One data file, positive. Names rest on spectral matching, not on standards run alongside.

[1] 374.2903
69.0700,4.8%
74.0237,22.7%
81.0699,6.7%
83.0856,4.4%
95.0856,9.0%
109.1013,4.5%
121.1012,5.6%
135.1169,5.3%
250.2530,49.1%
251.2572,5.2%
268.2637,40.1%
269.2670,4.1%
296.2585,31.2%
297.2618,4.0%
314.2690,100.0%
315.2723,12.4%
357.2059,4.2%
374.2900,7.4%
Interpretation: Peaks explained: 314.2690 C18H36NO3+, 296.2585 C18H34NO2+, 268.2637 C17H34NO+, 250.2530 C17H32N+. C20H40NO5+; most likely C20H39NO5 as [M+H]+. No structure assigned. Likely class: Carboxylic acids and derivatives. Estimated probability 0.96. Eluted at 5.6 min.
Candidates for C20H39NO5 [M+H]+, with the chance of each: CCCCCCCCCCCCCC(CC(O)C(N)C(=O)O)OC(C)=O (in silico): 0.12; not listed: 0.88

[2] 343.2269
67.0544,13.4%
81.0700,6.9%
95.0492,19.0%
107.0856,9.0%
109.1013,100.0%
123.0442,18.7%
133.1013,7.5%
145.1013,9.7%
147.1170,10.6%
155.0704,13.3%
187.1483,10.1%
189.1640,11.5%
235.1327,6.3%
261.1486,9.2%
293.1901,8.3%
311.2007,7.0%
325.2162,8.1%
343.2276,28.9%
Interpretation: The ion is C22H31O3+. Likely class: Prenol lipids. Estimated probability 1.00. Eluted at 5.6 min.

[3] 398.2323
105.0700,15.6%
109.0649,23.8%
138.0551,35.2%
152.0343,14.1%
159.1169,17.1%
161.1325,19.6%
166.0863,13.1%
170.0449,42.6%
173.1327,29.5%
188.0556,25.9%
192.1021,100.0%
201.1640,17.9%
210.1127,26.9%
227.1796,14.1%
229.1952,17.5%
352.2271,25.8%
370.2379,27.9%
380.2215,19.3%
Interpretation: C24H32NO4+; most likely C24H31NO4 as [M+H]+. No structure assigned. Estimated probability 0.93. Eluted at 5.6 min.

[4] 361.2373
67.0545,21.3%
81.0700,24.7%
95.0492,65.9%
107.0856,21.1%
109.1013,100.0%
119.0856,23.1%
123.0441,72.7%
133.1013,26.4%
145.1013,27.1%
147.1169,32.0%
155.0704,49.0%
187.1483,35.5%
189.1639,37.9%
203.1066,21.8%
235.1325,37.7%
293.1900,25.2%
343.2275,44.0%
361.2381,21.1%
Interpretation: The ion is C22H33O4+. Likely class: Prenol lipids. Estimated probability 1.00. Eluted at 5.6 min.

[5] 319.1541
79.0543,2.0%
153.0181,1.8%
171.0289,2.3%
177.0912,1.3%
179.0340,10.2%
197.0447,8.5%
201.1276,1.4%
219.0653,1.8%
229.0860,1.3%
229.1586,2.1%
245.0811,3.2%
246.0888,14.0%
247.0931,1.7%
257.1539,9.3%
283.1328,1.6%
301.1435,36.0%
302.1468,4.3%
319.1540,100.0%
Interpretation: Peaks explained: 301.1435 C18H21O4+, 179.0340 C9H7O4+. C18H23O5+; most likely C18H22O5 as [M+H]+. No structure assigned. Estimated probability 0.94. Eluted at 5.6 min.

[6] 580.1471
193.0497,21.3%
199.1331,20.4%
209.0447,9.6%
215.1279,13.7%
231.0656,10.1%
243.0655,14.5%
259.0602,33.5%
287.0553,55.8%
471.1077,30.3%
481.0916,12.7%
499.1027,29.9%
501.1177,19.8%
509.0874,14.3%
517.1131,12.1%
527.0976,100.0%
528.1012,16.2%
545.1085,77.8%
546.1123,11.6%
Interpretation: C29H26NO12+; most likely C29H22O12 as [M+NH4]+. No structure assigned. Estimated probability 0.98. Eluted at 5.6 min.

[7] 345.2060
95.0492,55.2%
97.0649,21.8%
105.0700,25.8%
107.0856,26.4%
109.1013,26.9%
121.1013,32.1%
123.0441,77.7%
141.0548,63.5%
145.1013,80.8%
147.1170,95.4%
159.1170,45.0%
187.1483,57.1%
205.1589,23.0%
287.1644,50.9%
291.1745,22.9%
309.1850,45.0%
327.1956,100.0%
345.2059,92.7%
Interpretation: The ion is C21H29O4+. Estimated probability 1.00. Eluted at 5.6 min.

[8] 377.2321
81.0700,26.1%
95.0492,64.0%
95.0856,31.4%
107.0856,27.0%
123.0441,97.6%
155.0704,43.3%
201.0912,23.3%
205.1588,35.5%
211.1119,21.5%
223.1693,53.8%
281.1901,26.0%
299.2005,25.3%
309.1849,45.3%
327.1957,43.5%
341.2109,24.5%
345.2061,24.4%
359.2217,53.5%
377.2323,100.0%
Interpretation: The ion is C22H33O5+. Likely class: Prenol lipids. Estimated probability 1.00. Eluted at 5.7 min.

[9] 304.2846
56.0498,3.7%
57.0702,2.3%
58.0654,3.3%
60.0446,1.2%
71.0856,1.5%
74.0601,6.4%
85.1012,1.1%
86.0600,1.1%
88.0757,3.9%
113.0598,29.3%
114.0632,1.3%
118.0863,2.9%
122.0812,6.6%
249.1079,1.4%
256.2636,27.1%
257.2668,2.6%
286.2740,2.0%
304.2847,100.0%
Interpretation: Main product ions: 256.2636 C16H34NO+, 122.0812 C4H12NO3+, 113.0598 C6H9O2+, 88.0757 C4H10NO+, 74.0601 C3H8NO+, 56.0498 C3H6N+. The ion is C17H38NO3+. Likely class: Organonitrogen compounds. Estimated probability 0.99. Eluted at 5.7 min.

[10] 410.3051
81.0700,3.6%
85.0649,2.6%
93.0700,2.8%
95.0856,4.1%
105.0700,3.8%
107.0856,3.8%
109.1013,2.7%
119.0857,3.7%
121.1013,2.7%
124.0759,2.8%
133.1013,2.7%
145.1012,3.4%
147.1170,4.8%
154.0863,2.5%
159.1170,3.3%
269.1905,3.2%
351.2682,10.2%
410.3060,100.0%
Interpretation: The ion is C27H40NO2+. Estimated probability 0.93. Eluted at 5.7 min.

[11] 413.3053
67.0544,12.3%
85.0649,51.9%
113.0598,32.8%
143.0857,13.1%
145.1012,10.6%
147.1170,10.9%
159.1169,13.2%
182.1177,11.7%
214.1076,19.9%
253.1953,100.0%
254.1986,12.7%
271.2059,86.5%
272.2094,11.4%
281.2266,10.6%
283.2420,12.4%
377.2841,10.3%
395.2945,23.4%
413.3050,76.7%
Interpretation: The ion is C27H41O3+. Estimated probability 1.00. Eluted at 5.7 min.

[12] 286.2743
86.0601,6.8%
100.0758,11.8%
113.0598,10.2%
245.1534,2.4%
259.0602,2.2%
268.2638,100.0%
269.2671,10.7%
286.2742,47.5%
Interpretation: Assigned ions: 268.2638 C17H34NO+, 113.0598 C6H9O2+, 100.0758 C5H10NO+, 86.0601 C4H8NO+. C17H36NO2+; most likely C17H35NO2 as [M+H]+. No structure assigned. Estimated probability 0.93. Eluted at 5.7 min.

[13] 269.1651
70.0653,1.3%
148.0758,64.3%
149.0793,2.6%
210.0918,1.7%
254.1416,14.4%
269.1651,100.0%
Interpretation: [M+H]+ of Michler`s ketone (C17H20N2O); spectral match. CN(C)c1ccc(C(=O)c2ccc(N(C)C)cc2)cc1. Compound class: Benzenoids > Benzene and substituted derivatives. Eluted at 5.7 min.

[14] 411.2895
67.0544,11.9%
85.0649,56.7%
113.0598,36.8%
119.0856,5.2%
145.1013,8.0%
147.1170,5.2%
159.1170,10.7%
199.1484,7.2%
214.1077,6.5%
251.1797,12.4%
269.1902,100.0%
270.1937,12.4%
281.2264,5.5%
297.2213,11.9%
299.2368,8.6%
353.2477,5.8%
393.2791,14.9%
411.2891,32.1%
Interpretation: The ion is C27H39O3+. Likely class: Steroids and steroid derivatives. Estimated probability 1.00. Eluted at 5.7 min.

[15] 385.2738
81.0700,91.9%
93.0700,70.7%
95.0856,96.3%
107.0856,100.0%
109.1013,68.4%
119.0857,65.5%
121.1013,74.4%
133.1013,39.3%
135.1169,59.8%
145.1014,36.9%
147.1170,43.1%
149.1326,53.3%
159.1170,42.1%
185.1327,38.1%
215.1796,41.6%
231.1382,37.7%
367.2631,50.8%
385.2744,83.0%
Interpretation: Fragments: 107.0856 C8H11+, 95.0856 C7H11+. Neutral formula C25H38O4 ([M+H-H2O]+); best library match terpestacin, SMILES CC1=CCC2(C)C(=O)C(O)=C(C(C)CO)C2CC=C(C)C(O)CCC(C)=CCC1. (Organic oxygen compounds > Organooxygen compounds). Eluted at 5.7 min.

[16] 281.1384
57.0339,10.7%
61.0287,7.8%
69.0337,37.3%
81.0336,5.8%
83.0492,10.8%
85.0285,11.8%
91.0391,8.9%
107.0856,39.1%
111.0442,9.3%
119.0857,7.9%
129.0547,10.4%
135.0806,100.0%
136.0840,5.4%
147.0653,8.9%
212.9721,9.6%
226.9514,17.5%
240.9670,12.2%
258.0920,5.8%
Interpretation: Assigned ions: 135.0806 C9H11O+, 107.0856 C8H11+, 85.0285 C4H5O2+, 83.0492 C5H7O+, 69.0337 C4H5O+, 57.0339 C3H5O+. The ion is C15H21O5+. Estimated probability 1.00. Eluted at 5.8 min.
Candidates for C15H22O6 [M+H-H2O]+, with the chance of each: Cc1ccc(C2OC(CO)C(O)C(C(O)CO)O2)cc1C: 0.27; Cc1ccc(C2OCC(O)C(C(O)C(O)CO)O2)cc1C: 0.09; Cc1ccc(C2OCC(O)C(C(O)C(O)CO)O2)c(C)c1: 0.07; not listed: 0.57

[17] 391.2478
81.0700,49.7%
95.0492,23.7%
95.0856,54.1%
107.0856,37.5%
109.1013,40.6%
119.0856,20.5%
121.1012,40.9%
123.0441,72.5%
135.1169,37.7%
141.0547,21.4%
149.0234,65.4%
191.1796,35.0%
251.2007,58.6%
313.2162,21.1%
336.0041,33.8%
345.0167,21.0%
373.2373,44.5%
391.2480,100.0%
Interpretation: The ion is C23H35O5+. Likely class: Prenol lipids. Estimated probability 1.00. Eluted at 5.8 min.

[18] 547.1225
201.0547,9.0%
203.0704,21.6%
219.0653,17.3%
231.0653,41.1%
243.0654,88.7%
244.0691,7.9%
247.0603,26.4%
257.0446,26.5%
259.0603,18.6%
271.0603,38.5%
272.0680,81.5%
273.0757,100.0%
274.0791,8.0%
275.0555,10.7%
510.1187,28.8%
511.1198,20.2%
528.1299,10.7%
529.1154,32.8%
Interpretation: Fragment formulas: 273.0757 C15H13O5+, 243.0654 C14H11O4+. C29H23O11+; most likely C29H22O11 as [M+H]+. No structure assigned. Estimated probability 0.91. Eluted at 5.8 min.

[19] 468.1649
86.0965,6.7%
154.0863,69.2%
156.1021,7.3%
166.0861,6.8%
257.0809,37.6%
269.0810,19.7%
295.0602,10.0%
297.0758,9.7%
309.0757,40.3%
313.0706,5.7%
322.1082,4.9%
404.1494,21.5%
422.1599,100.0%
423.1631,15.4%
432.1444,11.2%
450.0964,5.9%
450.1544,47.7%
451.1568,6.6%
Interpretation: The ion is C25H26NO8+. Estimated probability 0.99. Eluted at 5.8 min.

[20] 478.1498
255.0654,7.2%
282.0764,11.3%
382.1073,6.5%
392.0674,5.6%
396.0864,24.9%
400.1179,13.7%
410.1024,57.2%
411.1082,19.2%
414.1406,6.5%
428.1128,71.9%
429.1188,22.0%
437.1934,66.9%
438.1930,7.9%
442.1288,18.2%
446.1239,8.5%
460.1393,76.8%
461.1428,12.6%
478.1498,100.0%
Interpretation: C26H24NO8+; most likely C26H23NO8 as [M+H]+. No structure assigned. Estimated probability 0.94. Eluted at 5.8 min.

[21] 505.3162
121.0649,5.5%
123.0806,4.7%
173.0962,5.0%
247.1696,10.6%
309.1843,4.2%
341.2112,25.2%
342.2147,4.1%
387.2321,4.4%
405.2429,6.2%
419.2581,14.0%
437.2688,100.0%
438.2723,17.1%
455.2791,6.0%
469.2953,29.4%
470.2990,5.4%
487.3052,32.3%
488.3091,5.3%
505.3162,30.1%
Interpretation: Fragments: 487.3052 C29H43O6+, 437.2688 C28H37O4+. C29H45O7+; most likely C29H44O7 as [M+H]+. No structure assigned. Estimated probability 0.91. Eluted at 5.8 min.

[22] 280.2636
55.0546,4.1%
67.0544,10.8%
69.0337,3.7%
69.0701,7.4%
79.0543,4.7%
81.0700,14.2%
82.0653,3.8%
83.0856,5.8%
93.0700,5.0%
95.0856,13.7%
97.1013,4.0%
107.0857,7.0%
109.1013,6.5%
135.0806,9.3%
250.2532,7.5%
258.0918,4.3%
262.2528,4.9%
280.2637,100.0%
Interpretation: The ion is C18H34NO+. Estimated probability 0.99. Eluted at 5.8 min.

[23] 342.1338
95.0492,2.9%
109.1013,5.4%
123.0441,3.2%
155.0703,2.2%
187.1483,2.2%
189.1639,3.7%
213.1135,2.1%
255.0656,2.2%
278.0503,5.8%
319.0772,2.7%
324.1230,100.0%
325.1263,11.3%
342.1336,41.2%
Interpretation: Fragments: 324.1230 C19H18NO4+, 109.1013 C8H13+. C19H20NO5+; most likely C19H19NO5 as [M+H]+. No structure assigned. Estimated probability 0.89. Eluted at 5.8 min.

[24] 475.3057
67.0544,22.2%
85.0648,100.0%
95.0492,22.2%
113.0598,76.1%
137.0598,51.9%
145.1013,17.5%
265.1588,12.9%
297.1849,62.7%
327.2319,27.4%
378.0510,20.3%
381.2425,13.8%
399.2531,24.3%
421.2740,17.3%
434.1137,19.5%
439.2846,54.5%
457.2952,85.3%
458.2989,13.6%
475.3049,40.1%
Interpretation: Fragments: 457.2952 C28H41O5+, 113.0598 C6H9O2+, 85.0648 C5H9O+. The ion is C28H43O6+. Estimated probability 0.99. Eluted at 5.8 min.

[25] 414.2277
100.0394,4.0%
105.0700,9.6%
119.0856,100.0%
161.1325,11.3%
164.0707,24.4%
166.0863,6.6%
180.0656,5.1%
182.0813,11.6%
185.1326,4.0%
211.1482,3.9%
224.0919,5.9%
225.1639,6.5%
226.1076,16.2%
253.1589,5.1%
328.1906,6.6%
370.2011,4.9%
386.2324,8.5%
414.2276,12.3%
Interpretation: Fragment formulas: 226.1076 C11H16NO4+, 182.0813 C9H12NO3+, 164.0707 C9H10NO2+, 161.1325 C12H17+, 119.0856 C9H11+, 105.0700 C8H9+. The ion is C24H32NO5+. Estimated probability 0.98. Eluted at 5.9 min.

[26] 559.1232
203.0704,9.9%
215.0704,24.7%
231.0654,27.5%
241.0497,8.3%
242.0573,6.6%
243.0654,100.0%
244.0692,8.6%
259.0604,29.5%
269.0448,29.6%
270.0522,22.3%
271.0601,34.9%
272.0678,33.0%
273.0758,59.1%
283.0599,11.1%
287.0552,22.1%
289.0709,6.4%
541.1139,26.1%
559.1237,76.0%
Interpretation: Best ion formula, uncertain: C30H23O11+. Estimated probability 0.82. Eluted at 6.0 min.

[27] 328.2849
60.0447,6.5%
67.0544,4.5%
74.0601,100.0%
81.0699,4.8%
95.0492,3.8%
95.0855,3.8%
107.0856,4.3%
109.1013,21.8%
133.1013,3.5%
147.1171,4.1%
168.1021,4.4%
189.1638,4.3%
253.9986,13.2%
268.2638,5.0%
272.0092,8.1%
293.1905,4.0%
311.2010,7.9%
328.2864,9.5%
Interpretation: The ion is C19H38NO3+. Estimated probability 0.99. Eluted at 6.0 min.

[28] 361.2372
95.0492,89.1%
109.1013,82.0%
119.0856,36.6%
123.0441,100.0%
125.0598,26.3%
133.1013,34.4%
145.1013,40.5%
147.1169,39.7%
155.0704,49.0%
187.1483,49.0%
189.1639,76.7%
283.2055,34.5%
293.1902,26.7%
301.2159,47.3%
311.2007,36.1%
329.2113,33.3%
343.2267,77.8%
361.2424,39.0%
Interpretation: Peaks explained: 343.2267 C22H31O3+, 189.1639 C14H21+, 155.0704 C8H11O3+, 123.0441 C7H7O2+, 109.1013 C8H13+, 95.0492 C6H7O+. The ion is C22H33O4+. Likely class: Prenol lipids. Estimated probability 1.00. Eluted at 6.0 min.

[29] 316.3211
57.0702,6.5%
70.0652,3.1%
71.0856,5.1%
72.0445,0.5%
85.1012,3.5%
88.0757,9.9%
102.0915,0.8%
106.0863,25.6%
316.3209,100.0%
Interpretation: Peaks explained: 85.1012 C6H13+, 71.0856 C5H11+, 57.0702 C4H9+. The ion is C19H42NO2+. Estimated probability 1.00. Eluted at 6.0 min.

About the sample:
Sample origin: Alternaria
Mass spectrometer: Q Exactive
Study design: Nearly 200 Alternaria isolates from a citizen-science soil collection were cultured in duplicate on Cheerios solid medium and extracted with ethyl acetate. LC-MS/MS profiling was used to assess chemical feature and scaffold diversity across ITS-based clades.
Time: 3 weeks
Method: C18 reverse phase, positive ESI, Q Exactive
Material: fungal culture extract
Extract: ethyl acetate
Data set: Chemical and Genetic Fungal Diversity
Accession: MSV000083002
